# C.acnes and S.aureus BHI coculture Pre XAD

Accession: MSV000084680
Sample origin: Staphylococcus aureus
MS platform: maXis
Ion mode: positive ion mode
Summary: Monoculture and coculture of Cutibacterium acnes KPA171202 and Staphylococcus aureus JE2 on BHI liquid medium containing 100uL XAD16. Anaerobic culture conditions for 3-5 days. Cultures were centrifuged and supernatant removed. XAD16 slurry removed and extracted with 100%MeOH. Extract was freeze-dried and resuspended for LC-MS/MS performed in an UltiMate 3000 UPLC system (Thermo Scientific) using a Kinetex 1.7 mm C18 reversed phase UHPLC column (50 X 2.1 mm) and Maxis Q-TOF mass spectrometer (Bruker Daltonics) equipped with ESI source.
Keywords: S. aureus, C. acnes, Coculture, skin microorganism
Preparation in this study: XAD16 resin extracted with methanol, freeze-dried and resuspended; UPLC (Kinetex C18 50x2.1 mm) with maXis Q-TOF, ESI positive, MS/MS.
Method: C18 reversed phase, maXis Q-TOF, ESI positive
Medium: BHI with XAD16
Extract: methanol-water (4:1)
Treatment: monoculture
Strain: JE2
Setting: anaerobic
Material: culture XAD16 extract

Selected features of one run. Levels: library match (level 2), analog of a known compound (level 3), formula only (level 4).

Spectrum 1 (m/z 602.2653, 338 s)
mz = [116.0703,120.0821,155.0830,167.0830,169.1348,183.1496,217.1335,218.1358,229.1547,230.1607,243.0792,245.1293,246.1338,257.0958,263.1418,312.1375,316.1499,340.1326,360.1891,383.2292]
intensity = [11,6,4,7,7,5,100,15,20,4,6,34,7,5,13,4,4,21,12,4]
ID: Likely formula C29H39N5O7S ([M+H]+, ion C29H40N5O7S+).
Assigned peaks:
- 116.0703 = C5H10NO2+
- 183.1496 = C10H19N2O+
- 217.1335 = C13H17N2O+
- 229.1547 = C11H21N2O3+
- 316.1499 = C13H22N3O6+
- 340.1326 = C15H22N3O4S+
- 383.2292 = C18H31N4O5+
Candidates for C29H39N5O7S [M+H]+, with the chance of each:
- CSCCC(NC(=O)C1CCC(=O)N1)C(=O)N1CCCC1C(=O)NC(Cc1ccccc1)C(=O)N1CCCC1C(=O)O (in silico) (0.22)
- other (0.78)

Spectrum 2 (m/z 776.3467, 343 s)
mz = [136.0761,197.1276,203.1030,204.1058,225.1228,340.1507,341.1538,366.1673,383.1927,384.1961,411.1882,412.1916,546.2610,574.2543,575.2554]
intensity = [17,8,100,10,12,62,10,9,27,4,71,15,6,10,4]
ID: Likely formula C35H49N7O13 ([M+H]+, ion C35H50N7O13+). Class: Polypeptides.
Assigned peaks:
- 136.0761 = C8H10NO+
- 197.1276 = C10H17N2O2+
- 225.1228 = C11H17N2O3+
- 366.1673 = C18H20N7O2+
- 383.1927 = C17H27N4O6+
- 411.1882 = C20H29NO8+•
- 546.2610 = C19H40N5O13+
- 574.2543 = C32H36N3O7+
Candidates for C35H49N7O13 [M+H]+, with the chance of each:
- CC(C)CC(NC(=O)C1CCC(=O)N1)C(=O)NC(CC(=O)O)C(=O)NC(C)C(=O)NC(Cc1ccc(O)cc1)C(=O)N1CCCC1C(=O)NC(CO)C(=O)O (in silico) (0.10)
- other (0.90)

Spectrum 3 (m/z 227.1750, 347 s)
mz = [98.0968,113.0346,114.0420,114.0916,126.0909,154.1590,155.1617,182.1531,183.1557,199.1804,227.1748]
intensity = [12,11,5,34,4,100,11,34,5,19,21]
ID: Likely formula C12H22N2O2 ([M+H]+, ion C12H23N2O2+). Class: Carboxylic acids and derivatives.
Assigned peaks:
- 98.0968 = C6H12N+ loss of C6H11NO2
- 113.0346 = C4H5N2O2+ loss of C8H18
- 114.0916 = C6H12NO+ loss of C6H11NO
- 126.0909 = C7H12NO+ loss of C5H11NO
- 154.1590 = C10H20N+ loss of C2H3NO2
- 182.1531 = C11H20NO+ loss of CH3NO
- 199.1804 = C11H23N2O+ loss of CO
- 227.1748 = precursor
Candidates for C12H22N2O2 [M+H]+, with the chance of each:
- Cyclo(L-leucyl-leucyl), CC(C)CC1NC(=O)C(CC(C)C)NC1=O (0.49)
- Cyclo-(Leu-Ile), CCC(C)C1N=C(O)C(CC(C)C)N=C1O (0.06)
- cyclo(L-isoleucyl-isoleucyl), CCC(C)C1NC(=O)C(C(C)CC)NC1=O (0.05)
- other (0.40)

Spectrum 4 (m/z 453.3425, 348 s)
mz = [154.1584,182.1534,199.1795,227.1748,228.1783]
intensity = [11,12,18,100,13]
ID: Composition C24H45N4O4+; not identified further. Class: Carboxylic acids and derivatives.
Assigned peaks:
- 154.1584 = C10H20N+
- 182.1534 = C11H20NO+
- 199.1795 = C11H23N2O+
- 227.1748 = C12H23N2O2+

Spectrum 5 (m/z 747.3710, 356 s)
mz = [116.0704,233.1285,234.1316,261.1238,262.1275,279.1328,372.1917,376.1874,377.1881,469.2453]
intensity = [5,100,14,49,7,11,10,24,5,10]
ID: Likely formula C39H50N6O9 ([M+H]+, ion C39H51N6O9+). Class: Polypeptides.
Assigned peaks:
- 116.0704 = C5H10NO2+
- 233.1285 = C13H17N2O2+
- 261.1238 = C14H17N2O3+
- 279.1328 = C14H19N2O4+
- 372.1917 = C20H26N3O4+
- 376.1874 = C21H28O6+•

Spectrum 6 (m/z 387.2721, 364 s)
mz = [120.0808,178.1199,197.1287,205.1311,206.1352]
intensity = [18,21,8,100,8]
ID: Composition C20H36N4NaO2+; not identified further.
Assigned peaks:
- 120.0808 = C8H10N+
- 178.1199 = C9H17NNaO+
- 197.1287 = C10H17N2O2+ loss of C10H19N2Na
- 205.1311 = C10H18N2NaO+ loss of C10H18N2O

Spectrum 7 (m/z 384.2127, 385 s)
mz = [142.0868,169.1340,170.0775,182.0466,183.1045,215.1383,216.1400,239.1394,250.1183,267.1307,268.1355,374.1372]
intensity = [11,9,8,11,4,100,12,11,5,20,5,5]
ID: Likely formula C18H29N3O6 ([M+H]+, ion C18H30N3O6+).
Assigned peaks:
- 142.0868 = C7H12NO2+
- 169.1340 = C9H17N2O+
- 170.0775 = C3H12N3O5+
- 182.0466 = C11H6N2O+•
- 215.1383 = C10H19N2O3+ loss of C8H11NO3
- 239.1394 = C12H19N2O3+ loss of C6H11NO3
- 250.1183 = C12H16N3O3+ loss of C6H14O3

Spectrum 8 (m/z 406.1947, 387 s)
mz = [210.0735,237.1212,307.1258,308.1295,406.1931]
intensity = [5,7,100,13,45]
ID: Likely formula C18H29N3O6 ([M+Na]+, ion C18H29N3NaO6+).
Assigned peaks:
- 210.0735 = C8H13NNaO4+ loss of C10H16N2O2
- 237.1212 = C10H18N2NaO3+ loss of C8H11NO3
- 307.1258 = C13H20N2NaO5+ loss of C5H9NO
- 406.1931 = precursor

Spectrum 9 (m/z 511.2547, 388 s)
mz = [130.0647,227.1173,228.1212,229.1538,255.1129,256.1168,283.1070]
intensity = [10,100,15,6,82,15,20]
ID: Likely formula C27H34N4O6 ([M+H]+, ion C27H35N4O6+).
Assigned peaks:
- 130.0647 = C9H8N+
- 227.1173 = C14H15N2O+
- 229.1538 = C11H21N2O3+
- 255.1129 = C15H15N2O2+
- 283.1070 = C16H15N2O3+

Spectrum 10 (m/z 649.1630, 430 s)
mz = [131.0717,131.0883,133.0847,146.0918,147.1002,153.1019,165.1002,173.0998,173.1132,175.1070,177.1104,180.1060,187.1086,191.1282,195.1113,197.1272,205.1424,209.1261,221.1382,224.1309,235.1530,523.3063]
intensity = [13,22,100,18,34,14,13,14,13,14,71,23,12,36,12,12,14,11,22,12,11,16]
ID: Level 4: C26H26F2N8O8S | [M+H]+.
Assigned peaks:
- 131.0717 = C4H8FN4+
- 131.0883 = C7H15S+
- 146.0918 = C5H12N3O2+
- 153.1019 = C8H13N2O+
- 173.0998 = C9H17OS+
- 173.1132 = C10H15F2+
- 175.1070 = C7H15N2O3+
- 177.1104 = C9H18FS+
- 221.1382 = C10H21O5+

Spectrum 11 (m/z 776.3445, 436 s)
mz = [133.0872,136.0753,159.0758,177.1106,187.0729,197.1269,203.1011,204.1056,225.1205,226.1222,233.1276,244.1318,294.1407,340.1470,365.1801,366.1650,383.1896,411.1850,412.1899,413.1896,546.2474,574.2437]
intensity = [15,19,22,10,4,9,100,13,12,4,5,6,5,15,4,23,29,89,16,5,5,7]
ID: Likely formula C35H49N7O13 ([M+H]+, ion C35H50N7O13+). Class: Polypeptides.
Assigned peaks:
- 136.0753 = C8H10NO+
- 159.0758 = C6H11N2O3+
- 187.0729 = C8H7N6+
- 233.1276 = C13H17N2O2+
- 294.1407 = C9H20N5O6+
- 365.1801 = C16H29O9+
- 366.1650 = C17H24N3O6+
Candidates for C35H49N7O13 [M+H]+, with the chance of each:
- CC(C)CC(NC(=O)C1CCC(=O)N1)C(=O)NC(CC(=O)O)C(=O)NC(C)C(=O)NC(Cc1ccc(O)cc1)C(=O)N1CCCC1C(=O)NC(CO)C(=O)O (in silico) (0.10)
- other (0.90)

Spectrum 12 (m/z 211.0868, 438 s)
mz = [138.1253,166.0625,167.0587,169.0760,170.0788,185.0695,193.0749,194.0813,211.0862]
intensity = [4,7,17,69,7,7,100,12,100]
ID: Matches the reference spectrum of 1-acetyl beta carboline. Formula C13H10N2O, ion [M+H]+, structure CC(=O)c1nccc2c1[nH]c1ccccc12. (Alkaloids and derivatives > Harmala alkaloids).
Assigned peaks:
- 169.0760 = C11H9N2+ loss of C2H2O
- 193.0749 = C13H9N2+ loss of H2O
- 211.0862 = precursor

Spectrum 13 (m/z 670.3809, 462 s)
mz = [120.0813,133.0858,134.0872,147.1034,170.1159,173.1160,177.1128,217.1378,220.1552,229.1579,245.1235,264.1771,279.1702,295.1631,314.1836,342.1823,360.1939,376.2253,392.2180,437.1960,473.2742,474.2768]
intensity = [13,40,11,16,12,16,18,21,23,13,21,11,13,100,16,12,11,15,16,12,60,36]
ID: Likely formula C35H51N5O8 ([M+H]+, ion C35H52N5O8+). Class: Polypeptides.
Assigned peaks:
- 120.0813 = C8H10N+
- 147.1034 = C10H13N+•
- 220.1552 = C11H18N5+
- 229.1579 = C16H21O+
- 245.1235 = C9H17N4O4+
- 279.1702 = C15H23N2O3+
- 314.1836 = C15H26N2O5+•
- 342.1823 = C21H26O4+•
- 360.1939 = C22H24N4O+•
- 376.2253 = C23H28N4O+•
- 392.2180 = C20H30N3O5+
- 437.1960 = C26H29O6+
- 473.2742 = C25H37N4O5+ loss of C10H15NO3

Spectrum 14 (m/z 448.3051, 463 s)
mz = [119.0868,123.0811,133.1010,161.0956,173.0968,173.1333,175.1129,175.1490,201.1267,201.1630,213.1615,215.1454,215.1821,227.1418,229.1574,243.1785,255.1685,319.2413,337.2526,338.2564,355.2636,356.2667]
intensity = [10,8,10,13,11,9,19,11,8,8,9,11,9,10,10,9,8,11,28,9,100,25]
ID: Composition C26H42NO5+; not identified further. Class: Steroids and steroid derivatives.
Assigned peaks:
- 123.0811 = C8H11O+
- 133.1010 = C10H13+
- 161.0956 = C11H13O+
- 173.0968 = C12H13O+
- 201.1267 = C14H17O+
- 201.1630 = C15H21+
- 227.1418 = C16H19O+
- 319.2413 = C24H31+ loss of C2H11NO5
- 337.2526 = C24H33O+ loss of C2H9NO4
- 355.2636 = C24H35O2+ loss of C2H7NO3

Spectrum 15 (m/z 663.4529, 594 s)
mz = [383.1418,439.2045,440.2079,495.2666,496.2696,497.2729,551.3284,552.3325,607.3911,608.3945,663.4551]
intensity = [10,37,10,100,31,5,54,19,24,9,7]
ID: Putatively Tris(2,4-di-tert-butylphenyl)phosphate (C42H63O4P, [M+H]+): CC(C)(C)c1cc(C(C)(C)C)ccc1OP(=O)(Oc1ccc(C(C)(C)C)cc1C(C)(C)C)Oc1ccc(C(C)(C)C)cc1C(C)(C)C Regioisomers cannot be ruled out by MS2. Belongs to Organic phosphoric acids and derivatives.
Assigned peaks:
- 495.2666 = C30H40O4P+ loss of C12H24
- 551.3284 = C34H48O4P+ loss of C8H16
- 607.3911 = C38H56O4P+ loss of C4H8
- 663.4551 = precursor
